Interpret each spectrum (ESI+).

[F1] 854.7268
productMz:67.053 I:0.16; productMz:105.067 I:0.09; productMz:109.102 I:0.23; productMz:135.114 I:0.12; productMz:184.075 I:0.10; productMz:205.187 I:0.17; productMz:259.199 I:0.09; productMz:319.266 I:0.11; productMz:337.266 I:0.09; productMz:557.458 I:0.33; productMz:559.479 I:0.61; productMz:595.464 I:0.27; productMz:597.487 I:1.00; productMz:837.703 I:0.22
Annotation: The ion is C54H96NO6+. Likely class: Glycerolipids. Confidence 0.94. RT 9.3 min.
Fragment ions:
- m/z 109.102 C8H13+
- m/z 184.075 C12H10NO+
- m/z 319.266 C21H35O2+
- m/z 557.458 C36H61O4+
- m/z 595.464 C38H61NO4+•
- m/z 597.487 C39H65O4+
- m/z 837.703 C54H93O6+ (NH3 lost)

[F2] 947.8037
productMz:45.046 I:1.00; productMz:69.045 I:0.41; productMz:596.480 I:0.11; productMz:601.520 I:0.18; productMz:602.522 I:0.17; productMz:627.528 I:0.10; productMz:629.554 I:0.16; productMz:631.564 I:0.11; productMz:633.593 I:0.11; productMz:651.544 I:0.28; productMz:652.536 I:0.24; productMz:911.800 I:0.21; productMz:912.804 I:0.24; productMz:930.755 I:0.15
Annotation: No confident match or formula. RT 9.6 min.

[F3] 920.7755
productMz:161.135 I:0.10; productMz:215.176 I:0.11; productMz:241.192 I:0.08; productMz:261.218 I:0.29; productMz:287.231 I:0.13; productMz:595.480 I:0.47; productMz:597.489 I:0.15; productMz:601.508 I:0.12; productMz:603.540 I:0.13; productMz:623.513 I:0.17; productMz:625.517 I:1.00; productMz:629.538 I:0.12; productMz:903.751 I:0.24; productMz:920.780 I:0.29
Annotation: The ion is C59H102NO6+. Likely class: Glycerolipids. Confidence 0.95. RT 9.7 min.
Fragment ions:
- m/z 595.480 C35H65NO6+•
- m/z 597.489 C39H65O4+
- m/z 601.508 C38H67NO4+•
- m/z 603.540 C42H69NO+•
- m/z 623.513 C37H69NO6+•
- m/z 625.517 C41H69O4+
- m/z 629.538 C40H71NO4+•
- m/z 920.780 C59H102NO6+ precursor

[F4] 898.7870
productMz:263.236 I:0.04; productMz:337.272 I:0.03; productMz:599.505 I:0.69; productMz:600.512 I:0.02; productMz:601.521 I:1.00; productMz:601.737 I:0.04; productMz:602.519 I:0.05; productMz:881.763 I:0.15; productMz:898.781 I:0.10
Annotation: Lipid: TG 54:5 (C57H100O6, [M+NH4]+). RT 10.2 min.
Fragment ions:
- m/z 599.505 C39H67O4+
- m/z 601.521 C39H69O4+
- m/z 602.519 C38H68NO4+
- m/z 881.763 C57H101O6+ (NH3 lost)
- m/z 898.781 C57H104NO6+ precursor

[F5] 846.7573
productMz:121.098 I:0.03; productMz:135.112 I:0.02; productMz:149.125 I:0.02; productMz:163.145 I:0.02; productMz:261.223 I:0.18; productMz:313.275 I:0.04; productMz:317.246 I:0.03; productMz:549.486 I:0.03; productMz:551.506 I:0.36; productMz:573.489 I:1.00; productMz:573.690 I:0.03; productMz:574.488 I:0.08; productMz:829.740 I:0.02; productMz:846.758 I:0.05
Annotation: Level 3: TG 50:3 | C53H96O6 | [M+NH4]+. RT 10.3 min.
Fragment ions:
- m/z 261.223 C18H29O+
- m/z 313.275 C19H37O3+
- m/z 551.506 C35H67O4+
- m/z 573.489 C37H65O4+
- m/z 846.758 C53H100NO6+ precursor

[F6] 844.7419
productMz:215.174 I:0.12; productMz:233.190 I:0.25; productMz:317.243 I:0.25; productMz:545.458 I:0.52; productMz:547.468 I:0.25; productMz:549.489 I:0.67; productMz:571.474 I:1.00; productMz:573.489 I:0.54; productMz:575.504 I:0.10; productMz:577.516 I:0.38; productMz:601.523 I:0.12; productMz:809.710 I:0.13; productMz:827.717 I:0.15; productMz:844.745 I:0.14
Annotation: [M+NH4]+ of TG 50:4, C53H94O6 (rule-based lipid annotation). RT 9.9 min.
Fragment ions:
- m/z 233.190 C16H25O+
- m/z 545.458 C35H61O4+
- m/z 549.489 C35H65O4+
- m/z 571.474 C37H63O4+
- m/z 573.489 C37H65O4+
- m/z 575.504 C37H67O4+
- m/z 577.516 C37H69O4+
- m/z 601.523 C39H69O4+
- m/z 827.717 C53H95O6+ (NH3 lost)
- m/z 844.745 C53H98NO6+ precursor

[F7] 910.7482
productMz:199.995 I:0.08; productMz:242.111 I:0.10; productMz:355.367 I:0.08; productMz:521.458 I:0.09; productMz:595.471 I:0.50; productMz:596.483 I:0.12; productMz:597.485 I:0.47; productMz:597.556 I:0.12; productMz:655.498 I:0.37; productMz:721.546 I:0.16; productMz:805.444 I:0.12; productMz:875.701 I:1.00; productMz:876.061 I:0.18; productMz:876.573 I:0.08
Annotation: No confident match or formula. RT 7.6 min.

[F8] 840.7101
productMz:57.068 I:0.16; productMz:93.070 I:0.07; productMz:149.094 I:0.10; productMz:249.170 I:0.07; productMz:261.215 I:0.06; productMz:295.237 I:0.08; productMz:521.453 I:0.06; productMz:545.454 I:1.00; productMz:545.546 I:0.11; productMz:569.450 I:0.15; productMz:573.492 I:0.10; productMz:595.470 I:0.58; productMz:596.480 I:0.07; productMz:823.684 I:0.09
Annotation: triacylglycerol; TG 50:6; C53H90O6; [M+NH4]+. Sum composition; the individual chains are not resolved. RT 9.0 min.
Fragment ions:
- m/z 93.070 C7H9+
- m/z 249.170 C12H25O5+
- m/z 545.454 C35H61O4+
- m/z 573.492 C37H65O4+
- m/z 595.470 C39H63O4+
- m/z 823.684 C53H91O6+ (NH3 lost)

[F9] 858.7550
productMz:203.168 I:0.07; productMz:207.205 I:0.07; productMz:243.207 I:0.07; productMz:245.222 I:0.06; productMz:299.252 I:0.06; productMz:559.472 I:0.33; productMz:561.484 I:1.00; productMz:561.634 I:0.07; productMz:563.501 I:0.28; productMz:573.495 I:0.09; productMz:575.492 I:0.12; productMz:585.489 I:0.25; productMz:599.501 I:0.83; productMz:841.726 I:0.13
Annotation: [M+NH4]+ of TG 51:4, C54H96O6 (rule-based lipid annotation). RT 10.0 min.
Fragment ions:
- m/z 559.472 C36H63O4+
- m/z 561.634 C40H81+
- m/z 563.501 C36H67O4+
- m/z 575.492 C36H65NO4+•
- m/z 585.489 C38H65O4+
- m/z 599.501 C39H67O4+
- m/z 841.726 C54H97O6+ (NH3 lost)

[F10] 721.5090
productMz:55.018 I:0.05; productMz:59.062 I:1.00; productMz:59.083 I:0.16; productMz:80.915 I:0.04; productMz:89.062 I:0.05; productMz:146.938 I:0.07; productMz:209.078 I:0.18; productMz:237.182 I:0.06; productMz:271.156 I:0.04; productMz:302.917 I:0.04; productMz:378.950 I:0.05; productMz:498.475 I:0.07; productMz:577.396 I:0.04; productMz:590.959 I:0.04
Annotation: Unknown. RT 7.5 min.

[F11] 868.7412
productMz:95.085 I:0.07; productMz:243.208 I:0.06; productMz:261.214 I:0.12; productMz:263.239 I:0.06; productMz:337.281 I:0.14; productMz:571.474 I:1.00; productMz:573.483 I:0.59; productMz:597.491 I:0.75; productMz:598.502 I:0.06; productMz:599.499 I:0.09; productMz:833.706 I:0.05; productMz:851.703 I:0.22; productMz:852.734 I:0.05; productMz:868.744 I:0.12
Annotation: The ion is C55H98NO6+. Likely class: Glycerolipids. Confidence 1.00. RT 9.4 min.
Fragment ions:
- m/z 95.085 C7H11+
- m/z 571.474 C37H63O4+
- m/z 597.491 C39H65O4+
- m/z 598.502 C35H68NO6+
- m/z 833.706 C55H93O5+ (H2O + NH3 lost)
- m/z 868.744 C55H98NO6+ precursor

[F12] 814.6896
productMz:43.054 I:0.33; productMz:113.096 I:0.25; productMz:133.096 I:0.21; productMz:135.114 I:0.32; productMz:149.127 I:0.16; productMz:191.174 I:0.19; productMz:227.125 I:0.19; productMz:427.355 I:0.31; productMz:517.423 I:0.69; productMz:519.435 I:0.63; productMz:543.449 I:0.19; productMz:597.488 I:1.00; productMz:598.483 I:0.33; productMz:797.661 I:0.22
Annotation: The ion is C51H92NO6+. Likely class: Glycerolipids. Confidence 0.93. RT 8.9 min.
Fragment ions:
- m/z 43.054 C3H7+
- m/z 113.096 C7H13O+
- m/z 517.423 C33H57O4+
- m/z 597.488 C39H65O4+
- m/z 598.483 C38H64NO4+

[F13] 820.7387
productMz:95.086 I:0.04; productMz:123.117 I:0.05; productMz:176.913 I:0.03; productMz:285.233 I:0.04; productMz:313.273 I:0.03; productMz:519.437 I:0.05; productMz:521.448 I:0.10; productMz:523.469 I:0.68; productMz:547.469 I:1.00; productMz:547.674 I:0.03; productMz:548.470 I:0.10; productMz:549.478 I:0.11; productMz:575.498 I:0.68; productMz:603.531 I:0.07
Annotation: Lipid: TG 48:2 (C51H94O6, [M+NH4]+). RT 10.1 min.
Fragment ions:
- m/z 123.117 C9H15+
- m/z 549.478 C34H63NO4+•

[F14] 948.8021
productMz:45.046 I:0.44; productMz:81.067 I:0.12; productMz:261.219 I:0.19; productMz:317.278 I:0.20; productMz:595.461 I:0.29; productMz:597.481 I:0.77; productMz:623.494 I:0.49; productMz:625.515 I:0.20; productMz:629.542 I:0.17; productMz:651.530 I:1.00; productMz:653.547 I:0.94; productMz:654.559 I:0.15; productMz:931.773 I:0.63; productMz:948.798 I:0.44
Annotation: Level 4: C61H106NO6+. RT 10.0 min.
Fragment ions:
- m/z 595.461 C38H61NO4+•
- m/z 623.494 C40H65NO4+•
- m/z 629.542 C40H71NO4+•
- m/z 654.559 C43H74O4+•
- m/z 931.773 C61H103O6+ (NH3 lost)
- m/z 948.798 C61H106NO6+ precursor

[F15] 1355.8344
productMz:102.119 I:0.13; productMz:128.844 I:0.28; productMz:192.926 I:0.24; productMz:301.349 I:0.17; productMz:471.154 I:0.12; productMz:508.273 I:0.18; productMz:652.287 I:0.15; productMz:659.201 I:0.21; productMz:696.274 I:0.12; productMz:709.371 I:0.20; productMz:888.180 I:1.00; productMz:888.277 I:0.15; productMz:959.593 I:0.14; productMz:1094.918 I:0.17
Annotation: No annotation. RT 7.7 min.

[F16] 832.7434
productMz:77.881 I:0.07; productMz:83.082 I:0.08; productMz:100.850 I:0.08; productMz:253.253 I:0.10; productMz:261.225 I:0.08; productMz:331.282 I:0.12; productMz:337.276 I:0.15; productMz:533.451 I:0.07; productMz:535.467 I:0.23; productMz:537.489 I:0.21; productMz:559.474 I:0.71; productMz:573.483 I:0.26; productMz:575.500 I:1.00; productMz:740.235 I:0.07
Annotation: [M+NH4]+ of TG 49:3, C52H94O6 (rule-based lipid annotation). Only the total of carbons and double bonds is known. RT 10.1 min.
Fragment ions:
- m/z 253.253 C17H33O+
- m/z 337.276 C21H37O3+
- m/z 537.489 C34H65O4+
- m/z 559.474 C36H63O4+

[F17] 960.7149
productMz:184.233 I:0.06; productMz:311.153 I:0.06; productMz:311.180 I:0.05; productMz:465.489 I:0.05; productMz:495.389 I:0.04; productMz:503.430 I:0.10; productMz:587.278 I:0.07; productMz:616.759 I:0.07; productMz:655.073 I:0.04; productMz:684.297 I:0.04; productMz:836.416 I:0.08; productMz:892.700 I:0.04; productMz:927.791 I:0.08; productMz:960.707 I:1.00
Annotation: No annotation. RT 7.9 min.

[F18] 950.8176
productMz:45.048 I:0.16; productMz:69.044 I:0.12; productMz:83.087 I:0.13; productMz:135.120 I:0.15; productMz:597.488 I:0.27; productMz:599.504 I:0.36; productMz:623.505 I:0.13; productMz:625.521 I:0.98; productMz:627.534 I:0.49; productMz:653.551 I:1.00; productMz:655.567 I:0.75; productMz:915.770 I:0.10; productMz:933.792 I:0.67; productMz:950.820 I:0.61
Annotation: Level 3: TG 58:7 | C61H104O6 | [M+NH4]+. Sum composition; the individual chains are not resolved. RT 10.3 min.
Fragment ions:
- m/z 83.087 C6H11+
- m/z 597.488 C39H65O4+
- m/z 599.504 C39H67O4+
- m/z 623.505 C41H67O4+
- m/z 625.521 C41H69O4+
- m/z 627.534 C41H71O4+
- m/z 653.551 C43H73O4+
- m/z 655.567 C43H75O4+
- m/z 933.792 C61H105O6+ (NH3 lost)
- m/z 950.820 C61H108NO6+ precursor

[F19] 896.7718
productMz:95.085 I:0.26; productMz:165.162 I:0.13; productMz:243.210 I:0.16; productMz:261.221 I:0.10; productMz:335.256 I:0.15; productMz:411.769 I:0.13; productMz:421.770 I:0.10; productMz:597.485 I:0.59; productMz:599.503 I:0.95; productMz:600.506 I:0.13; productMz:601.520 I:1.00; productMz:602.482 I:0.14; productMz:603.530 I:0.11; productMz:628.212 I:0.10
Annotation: Lipid: TG 54:6 (C57H98O6, [M+NH4]+). Sum composition; the individual chains are not resolved. RT 10.3 min.
Fragment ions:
- m/z 95.085 C7H11+
- m/z 243.210 C18H27+
- m/z 261.221 C18H29O+
- m/z 597.485 C39H65O4+
- m/z 599.503 C39H67O4+
- m/z 601.520 C39H69O4+
- m/z 602.482 C37H64NO5+

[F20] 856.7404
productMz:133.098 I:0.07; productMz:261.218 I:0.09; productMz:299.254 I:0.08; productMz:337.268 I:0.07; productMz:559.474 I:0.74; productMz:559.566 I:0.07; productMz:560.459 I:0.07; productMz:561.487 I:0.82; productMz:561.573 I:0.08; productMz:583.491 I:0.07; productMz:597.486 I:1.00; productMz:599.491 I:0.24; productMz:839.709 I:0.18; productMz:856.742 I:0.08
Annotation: The ion is C54H98NO6+. Likely class: Glycerolipids. Confidence 1.00. RT 9.6 min.
Fragment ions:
- m/z 559.474 C36H63O4+
- m/z 561.487 C36H65O4+
- m/z 583.491 C35H67O6+
- m/z 597.486 C39H65O4+
- m/z 839.709 C54H95O6+ (NH3 lost)
- m/z 856.742 C54H98NO6+ precursor

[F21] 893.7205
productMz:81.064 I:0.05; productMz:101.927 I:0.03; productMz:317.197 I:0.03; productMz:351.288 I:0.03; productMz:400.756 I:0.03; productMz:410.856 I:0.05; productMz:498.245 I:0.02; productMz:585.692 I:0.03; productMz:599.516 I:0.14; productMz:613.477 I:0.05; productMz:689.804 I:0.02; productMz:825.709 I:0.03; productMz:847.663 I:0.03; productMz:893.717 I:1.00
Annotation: Unknown. RT 8.2 min.

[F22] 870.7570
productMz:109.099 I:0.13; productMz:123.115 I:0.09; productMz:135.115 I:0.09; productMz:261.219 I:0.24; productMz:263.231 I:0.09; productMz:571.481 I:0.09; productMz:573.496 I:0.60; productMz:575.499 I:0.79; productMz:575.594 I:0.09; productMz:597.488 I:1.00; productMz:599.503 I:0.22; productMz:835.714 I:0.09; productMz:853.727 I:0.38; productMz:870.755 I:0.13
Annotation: The ion is C55H100NO6+. Likely class: Glycerolipids. Confidence 0.98. RT 10.1 min.
Fragment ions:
- m/z 597.488 C39H65O4+
- m/z 599.503 C39H67O4+
- m/z 835.714 C55H95O5+ (H2O + NH3 lost)
- m/z 853.727 C55H97O6+ (NH3 lost)
- m/z 870.755 C55H100NO6+ precursor

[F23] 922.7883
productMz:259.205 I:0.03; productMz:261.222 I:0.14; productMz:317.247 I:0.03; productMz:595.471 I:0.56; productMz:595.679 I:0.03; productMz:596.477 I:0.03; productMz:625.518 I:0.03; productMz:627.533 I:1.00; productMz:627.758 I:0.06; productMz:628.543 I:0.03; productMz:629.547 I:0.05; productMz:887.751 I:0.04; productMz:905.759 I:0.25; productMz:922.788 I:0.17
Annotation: triacylglycerol; TG 56:7; C59H100O6; [M+NH4]+. Only the total of carbons and double bonds is known. RT 10.0 min.
Fragment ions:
- m/z 261.222 C18H29O+
- m/z 595.471 C39H63O4+
- m/z 627.533 C41H71O4+
- m/z 629.547 C41H73O4+
- m/z 905.759 C59H101O6+ (NH3 lost)
- m/z 922.788 C59H104NO6+ precursor

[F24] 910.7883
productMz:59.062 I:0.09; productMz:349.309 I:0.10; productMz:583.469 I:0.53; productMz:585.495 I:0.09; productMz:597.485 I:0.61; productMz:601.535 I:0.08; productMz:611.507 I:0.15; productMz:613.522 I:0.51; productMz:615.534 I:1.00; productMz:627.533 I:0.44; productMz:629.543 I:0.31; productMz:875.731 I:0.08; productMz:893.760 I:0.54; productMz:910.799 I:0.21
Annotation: [M+NH4]+ of TG 55:6, C58H100O6 (rule-based lipid annotation). Sum composition; the individual chains are not resolved. RT 10.1 min.
Fragment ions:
- m/z 349.309 C23H41O2+
- m/z 583.469 C38H63O4+
- m/z 597.485 C39H65O4+
- m/z 611.507 C40H67O4+
- m/z 613.522 C40H69O4+
- m/z 615.534 C40H71O4+
- m/z 627.533 C41H71O4+
- m/z 893.760 C58H101O6+ (NH3 lost)

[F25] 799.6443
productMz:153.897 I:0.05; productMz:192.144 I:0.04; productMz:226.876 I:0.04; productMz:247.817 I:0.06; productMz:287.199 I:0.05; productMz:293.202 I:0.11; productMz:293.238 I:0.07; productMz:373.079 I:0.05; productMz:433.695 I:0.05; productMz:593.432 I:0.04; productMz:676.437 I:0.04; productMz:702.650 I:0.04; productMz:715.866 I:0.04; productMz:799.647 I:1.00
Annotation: Unassigned. RT 8.2 min.

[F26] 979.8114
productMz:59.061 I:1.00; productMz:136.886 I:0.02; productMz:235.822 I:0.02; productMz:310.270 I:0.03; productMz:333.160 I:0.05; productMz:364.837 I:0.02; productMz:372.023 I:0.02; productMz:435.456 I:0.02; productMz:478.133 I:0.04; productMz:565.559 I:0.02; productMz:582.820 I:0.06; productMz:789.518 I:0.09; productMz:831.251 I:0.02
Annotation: The ion is C61H107N2O7+. This ion alone may not settle the call. Confidence 0.93. RT 8.8 min.
Fragment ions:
- m/z 59.061 C2H7N2+
- m/z 333.160 C21H21N2O2+

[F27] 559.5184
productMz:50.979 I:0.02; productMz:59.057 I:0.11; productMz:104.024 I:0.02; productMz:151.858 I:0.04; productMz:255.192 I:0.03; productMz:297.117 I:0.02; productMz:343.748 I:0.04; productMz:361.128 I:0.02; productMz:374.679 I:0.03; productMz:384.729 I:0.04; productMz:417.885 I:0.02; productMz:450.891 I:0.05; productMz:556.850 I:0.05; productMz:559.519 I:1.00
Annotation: Unassigned. RT 7.1 min.

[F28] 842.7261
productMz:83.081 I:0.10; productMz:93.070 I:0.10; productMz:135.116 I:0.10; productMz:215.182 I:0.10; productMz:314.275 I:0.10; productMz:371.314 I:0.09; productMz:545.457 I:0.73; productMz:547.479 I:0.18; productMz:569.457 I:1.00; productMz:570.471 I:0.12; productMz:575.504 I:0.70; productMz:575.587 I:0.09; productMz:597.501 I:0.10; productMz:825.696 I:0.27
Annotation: Level 3: TG 50:5 | C53H92O6 | [M+NH4]+. RT 9.5 min.
Fragment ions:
- m/z 93.070 C7H9+
- m/z 135.116 C10H15+
- m/z 545.457 C35H61O4+
- m/z 569.457 C37H61O4+
- m/z 570.471 C33H64NO6+
- m/z 575.504 C37H67O4+
- m/z 825.696 C53H93O6+ (NH3 lost)

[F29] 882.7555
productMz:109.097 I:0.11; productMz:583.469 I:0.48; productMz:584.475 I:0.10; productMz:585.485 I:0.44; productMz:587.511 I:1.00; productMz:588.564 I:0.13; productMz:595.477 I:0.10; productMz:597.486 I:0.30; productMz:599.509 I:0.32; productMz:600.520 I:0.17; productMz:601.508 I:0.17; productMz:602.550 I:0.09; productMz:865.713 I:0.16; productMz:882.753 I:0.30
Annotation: The ion is C56H100NO6+. Likely class: Glycerolipids. Confidence 0.98. RT 9.7 min.
Fragment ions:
- m/z 583.469 C38H63O4+
- m/z 585.485 C38H65O4+
- m/z 588.564 C43H72+•
- m/z 597.486 C39H65O4+
- m/z 600.520 C35H70NO6+
- m/z 601.508 C38H67NO4+•
- m/z 602.550 C39H72NO3+
- m/z 882.753 C56H100NO6+ precursor

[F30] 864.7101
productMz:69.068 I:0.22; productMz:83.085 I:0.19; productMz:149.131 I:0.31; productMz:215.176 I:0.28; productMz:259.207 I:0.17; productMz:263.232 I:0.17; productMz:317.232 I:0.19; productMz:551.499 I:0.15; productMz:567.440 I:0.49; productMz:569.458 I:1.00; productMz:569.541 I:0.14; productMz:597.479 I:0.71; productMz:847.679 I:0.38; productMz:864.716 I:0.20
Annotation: The ion is C55H94NO6+. Likely class: Glycerolipids. Confidence 0.99. RT 8.6 min.
Fragment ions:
- m/z 83.085 C6H11+
- m/z 259.207 C18H27O+
- m/z 317.232 C17H33O5+
- m/z 567.440 C37H59O4+
- m/z 569.458 C37H61O4+
- m/z 597.479 C38H63NO4+•
- m/z 847.679 C55H91O6+ (NH3 lost)
- m/z 864.716 C55H94NO6+ precursor

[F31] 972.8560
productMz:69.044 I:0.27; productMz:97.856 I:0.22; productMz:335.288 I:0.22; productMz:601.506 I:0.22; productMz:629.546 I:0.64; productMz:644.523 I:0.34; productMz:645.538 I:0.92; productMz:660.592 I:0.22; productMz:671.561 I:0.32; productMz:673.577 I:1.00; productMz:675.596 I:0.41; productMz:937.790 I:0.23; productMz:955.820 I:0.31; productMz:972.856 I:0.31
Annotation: No annotation. RT 10.0 min.

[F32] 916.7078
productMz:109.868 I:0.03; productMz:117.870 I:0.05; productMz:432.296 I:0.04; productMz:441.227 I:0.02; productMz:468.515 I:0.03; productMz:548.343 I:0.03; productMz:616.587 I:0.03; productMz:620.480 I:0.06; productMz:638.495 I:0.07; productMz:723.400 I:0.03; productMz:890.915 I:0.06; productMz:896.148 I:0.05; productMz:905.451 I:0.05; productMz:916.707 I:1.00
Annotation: No confident match or formula. RT 7.4 min.

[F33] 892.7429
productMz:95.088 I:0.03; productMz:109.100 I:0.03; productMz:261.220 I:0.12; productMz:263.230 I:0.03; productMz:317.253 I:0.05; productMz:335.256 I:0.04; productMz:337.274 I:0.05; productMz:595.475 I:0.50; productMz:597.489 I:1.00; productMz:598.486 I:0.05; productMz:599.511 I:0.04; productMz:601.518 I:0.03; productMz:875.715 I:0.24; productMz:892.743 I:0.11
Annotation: triacylglycerol; TG 54:8; C57H94O6; [M+NH4]+. RT 9.1 min.
Fragment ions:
- m/z 261.220 C18H29O+
- m/z 337.274 C21H37O3+
- m/z 595.475 C39H63O4+
- m/z 597.489 C39H65O4+
- m/z 598.486 C38H64NO4+
- m/z 875.715 C57H95O6+ (NH3 lost)
- m/z 892.743 C57H98NO6+ precursor

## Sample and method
Sample origin: Arabidopsis thaliana
Run details: method: Q-TOF positive MS/MS; genotype: transgenic line 111 (introduced gene)
Project: Metabolomics Workbench ST000320 - GNPS - Single treatment gene impact on Arabidopsis metabolites
